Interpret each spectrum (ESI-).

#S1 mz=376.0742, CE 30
136.0477 47
162.0297 24 (C7H5F3O-•)
179.0366 32
180.0393 35 (C5H5F3N3O-)
201.0179 53
202.0192 100 (C10H6N2OS-•)
Interpretation: Best formula C18H14F3N3OS as [M-H]-; not identified further. Observed at 1.4 min.

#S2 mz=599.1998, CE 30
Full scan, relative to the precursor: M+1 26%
313.1088 31 (C18H17O5-)
316.1948 18
325.1058 30 (C19H17O5-)
361.1277 72 (C19H21O7-)
373.1297 100 (C20H21O7-)
Interpretation: Ion C27H35O15-, likely [M+HCOO]- of C26H34O13; structure open. Observed at 3.3 min.

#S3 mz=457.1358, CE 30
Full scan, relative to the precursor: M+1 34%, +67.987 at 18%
119.0490 100 (C8H7O-)
161.0250 55 (C9H5O3-)
163.0393 91 (C9H7O3-)
457.1420 46
Interpretation: Ion C20H25O12-, likely [M-H]- of C20H26O12; structure open. Observed at 3.5 min.
Candidates for C20H26O12 [M-H]-, with the chance of each: p-Coumaric acid 4-[apiosyl-(1->2)-glucoside], O=C(O)C=Cc1ccc(OC2OC(CO)C(O)C(O)C2OC2OCC(O)(CO)C2O)cc1 0.13 | O=C(C=Cc1ccc(O)cc1)OC1OC(COC2OCC(O)(CO)C2O)C(O)C(O)C1O (in silico) 0.03 | something else 0.84

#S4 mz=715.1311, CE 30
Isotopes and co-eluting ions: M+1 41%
147.0441 41 (C9H7O2-)
159.0446 11 (C10H7O2-)
269.0817 100 (C16H13O4-)
313.0702 27 (C17H13O6-)
314.1069 5
355.0957 5 (C23H15O4-)
Interpretation: Ion formula C36H27O16-; adduct and structure open. Observed at 3.5 min.
Candidates for C18H14O8 [2M-H]-, with the chance of each: Phellinsin A, O=C1OC(c2ccc(O)c(O)c2)C(C(=O)O)C1=Cc1ccc(O)c(O)c1 0.21 | O=C(O)C=Cc1ccc(O)c(O)c1C(=Cc1ccc(O)c(O)c1)C(=O)O 0.12 | O=C1OC(c2ccc(O)c(O)c2)C2C(=O)OC(c3ccc(O)c(O)c3)C12 0.07 | Przewalskinic acid A, O=C(O)C=Cc1ccc(O)c2c1C(C(=O)O)C(c1ccc(O)c(O)c1)O2 0.06 | something else 0.54

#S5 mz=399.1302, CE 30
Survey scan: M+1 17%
133.0298 22 (C8H5O2-)
135.0444 9 (C8H7O2-)
161.0239 100 (C9H5O3-)
399.1288 5 (C18H23O10- (precursor))
Interpretation: Ion C18H23O10-, likely [M-H]- of C18H24O10; structure open. Observed at 3.6 min.

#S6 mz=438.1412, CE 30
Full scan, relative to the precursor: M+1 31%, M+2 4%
133.0288 18 (C8H5O2-)
135.0447 9 (C8H7O2-)
161.0239 100 (C9H5O3-)
179.0348 7 (C9H7O4-)
Interpretation: C20H24NO10- fits the precursor and fragments; [M-H]- of C20H25NO10. Structure not assigned. Observed at 3.7 min.

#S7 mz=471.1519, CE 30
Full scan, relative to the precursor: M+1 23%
133.0282 12
135.0455 13 (C8H7O2-)
161.0235 100 (C9H5O3-)
179.0356 14 (C9H7O4-)
309.1187 10 (C12H21O9-)
471.1500 5 (C21H27O12- (precursor))
Interpretation: Ion C21H27O12-, likely [M-H]- of C21H28O12; structure open. Observed at 3.7 min.

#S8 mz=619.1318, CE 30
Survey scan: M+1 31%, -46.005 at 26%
135.0465 11
137.0252 10 (C7H5O3-)
173.0465 25
179.0350 18 (C9H7O4-)
191.0540 15
233.0670 100 (C9H13O7-)
335.0764 9 (C16H15O8-)
353.0869 23 (C16H17O9-)
395.0989 57 (C18H19O10-)
413.1103 27 (C18H21O11-)
Interpretation: Ion formula C28H27O16-; adduct and structure open. Observed at 3.7 min.

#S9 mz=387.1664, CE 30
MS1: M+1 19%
101.0236 28 (C4H5O3-)
113.0251 18 (C5H5O3-)
119.0321 10
163.1123 100 (C11H15O-)
207.1012 57 (C12H15O3-)
387.1669 48 (C18H27O9- (precursor))
Interpretation: Ion C18H27O9-, likely [M-H]- of C18H28O9; structure open. Likely class: Fatty Acyls. Observed at 3.7 min.
Candidates for C18H28O9 [M-H]-, with the chance of each: 12:4+3O fatty acyl hexoside, O=C(O)CC1CCC(=O)C1CC=CCCOC1OC(CO)C(O)C(O)C1O 0.07 | beta-Glucopyranosyl-11-hydroxyjasmonic acid, CC(C=CCC1C(=O)CCC1CC(=O)O)OC1OC(CO)C(O)C(O)C1O 0.05 | CC=CC(CC1C(=O)CCC1CC(=O)O)OC1OC(CO)C(O)C(O)C1O 0.04 | something else 0.84

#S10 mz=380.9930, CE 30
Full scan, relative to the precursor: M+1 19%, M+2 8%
121.0300 10 (C7H5O2-)
151.0034 84
178.9979 60
201.0559 12 (C12H9O3-)
245.0454 11 (C13H9O5-)
273.0431 14
301.0343 100 (C15H9O7- loss of SO3)
353.0872 10
Interpretation: Ion formula C15H9O10S-; adduct and structure open. Likely class: Flavonoids. Observed at 3.8 min.

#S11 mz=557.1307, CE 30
135.0444 15 (C8H7O2-)
153.0190 34 (C7H5O4-)
161.0226 6
173.0453 72 (C7H9O5-)
179.0342 31 (C9H7O4-)
233.0668 100 (C9H13O7-)
241.0017 46
305.0667 6 (C15H13O7-)
323.0764 38 (C15H15O8-)
353.0880 7 (C16H17O9-)
395.0985 22 (C18H19O10-)
403.0357 77
515.1187 23 (C25H23O12- loss of C2H2O)
516.1279 9
Interpretation: Ion C27H25O13-, likely [M-H]- of C27H26O13; structure open. Observed at 3.8 min.
Candidates for C27H26O13 [M-H]-, with the chance of each: CC(=O)OC1CC(O)(C(=O)O)CC(OC(=O)C=Cc2ccc(O)c(O)c2)C1OC(=O)C=Cc1ccc(O)c(O)c1 (in silico) 0.06 | CC(=O)OC1C(OC(=O)C=Cc2ccc(O)c(O)c2)CC(O)(C(=O)O)CC1OC(=O)C=Cc1ccc(O)c(O)c1 (in silico) 0.05 | something else 0.89

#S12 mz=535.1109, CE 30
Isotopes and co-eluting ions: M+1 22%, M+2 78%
125.0261 6
133.0290 18 (C8H5O2-)
134.0349 7
135.0453 22 (C8H7O2-)
161.0243 100 (C9H5O3-)
179.0346 29 (C9H7O4-)
323.0778 8 (C15H15O8-)
365.0894 13
491.1186 9 (C23H23O12- loss of CO2)
515.1210 18
516.1265 7
Interpretation: Ion C24H23O14-, likely [M-H]- of C24H24O14; structure open. Likely class: Cinnamic acids and derivatives. Observed at 3.9 min.

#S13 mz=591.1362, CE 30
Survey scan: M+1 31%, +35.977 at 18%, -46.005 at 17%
284.0314 34 (C15H8O6-•)
285.0412 100 (C15H9O6-)
447.0936 23 (C21H19O11-)
489.1039 23 (C23H21O12-)
529.1406 8
Interpretation: Ion formula C27H27O15-; adduct and structure open. Likely class: Flavonoids. Observed at 4.0 min.

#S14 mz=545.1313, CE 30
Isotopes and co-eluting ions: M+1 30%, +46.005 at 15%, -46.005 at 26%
135.0453 35 (C8H7O2-)
148.0538 5
161.0244 100 (C9H5O3-)
163.0765 25 (C10H11O2-)
179.0349 26 (C9H7O4-)
365.0877 13 (C17H17O9-)
371.2083 5
383.1388 17
457.1708 15
499.1822 4
501.1397 5 (C25H25O11- loss of CO2)
503.2493 7
Interpretation: Ion formula C26H25O13-; adduct and structure open. Observed at 4.1 min.

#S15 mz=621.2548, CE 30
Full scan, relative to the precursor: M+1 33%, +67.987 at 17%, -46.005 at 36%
135.0433 6
161.0239 73 (C9H5O3-)
179.0337 7 (C9H7O4-)
373.2601 20
535.2564 5 (C28H39O10- loss of C3H2O3)
577.2656 100 (C30H41O11- loss of CO2)
Interpretation: Ion formula C31H41O13-; adduct and structure open. Observed at 4.2 min.

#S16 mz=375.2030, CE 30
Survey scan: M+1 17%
101.0238 61 (C4H5O3-)
195.1389 100 (C12H19O2-)
213.1518 76
285.9446 20
Interpretation: Ion formula C18H31O8-; adduct and structure open. Observed at 4.3 min.
Candidates for C18H32O8 [M-H]-, with the chance of each: O=C(O)CCCCCCCC=CCCOC1OC(CO)C(O)C(O)C1O 0.14 | something else 0.86

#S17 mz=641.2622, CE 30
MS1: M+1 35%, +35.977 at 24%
245.1315 26
285.1253 56 (C16H17N2O3-)
400.1694 34 (C29H22NO-)
523.2370 29 (C31H31N4O4-)
565.2460 100 (C33H33N4O5- loss of C2H4O3)
609.2347 45 (C34H33N4O7- loss of CH4O)
641.2643 23 (C35H37N4O8- (precursor))
Interpretation: Ion C35H37N4O8-, likely [M-H]- of C35H38N4O8; structure open. Likely class: Tetrapyrroles and derivatives. Observed at 4.8 min.
Candidates for C35H38N4O8 [M-H]-, with the chance of each: Ep-PxB-6, C=CC1=C(C)C(=Cc2[nH]c(C3c4[nH]c(Cc5[nH]c(C=O)c(C)c5CCO)c(C)c4C(=O)C3C(=O)OC)c(CCC(=O)O)c2C)NC1=O 0.30 | C=CC1=C(C)C(Cc2[nH]c(C3c4[nH]c(Cc5[nH]c(C=O)c(C=O)c5CC)c(C)c4C(=O)C3C(=O)OC)c(CCC(=O)O)c2C)NC1=O (in silico) 0.04 | something else 0.66

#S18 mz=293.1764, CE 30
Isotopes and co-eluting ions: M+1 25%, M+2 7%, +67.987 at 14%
136.0891 76 (C9H12O-•)
177.0907 13
192.1154 100 (C12H16O2-•)
193.1594 71 (C13H21O-)
220.1456 41 (C14H20O2-•)
221.1540 63 (C14H21O2- loss of C3H4O2)
Interpretation: Formula only (level 4): ion C17H25O4-; adduct uncertain. Observed at 5.0 min.

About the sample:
Sample origin: Ipomoea batatas
Mass spectrometer: Shimadzu LCMS-9030
Study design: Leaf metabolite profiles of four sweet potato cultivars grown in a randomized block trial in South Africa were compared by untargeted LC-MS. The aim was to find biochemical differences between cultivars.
Strain: Jane
Extract: 80% methanol
Material: leaves
Method: reversed-phase C18, negative mode, Shimadzu LCMS-9030 qTOF
Sample: sample source: leaves Biological Replication
Project: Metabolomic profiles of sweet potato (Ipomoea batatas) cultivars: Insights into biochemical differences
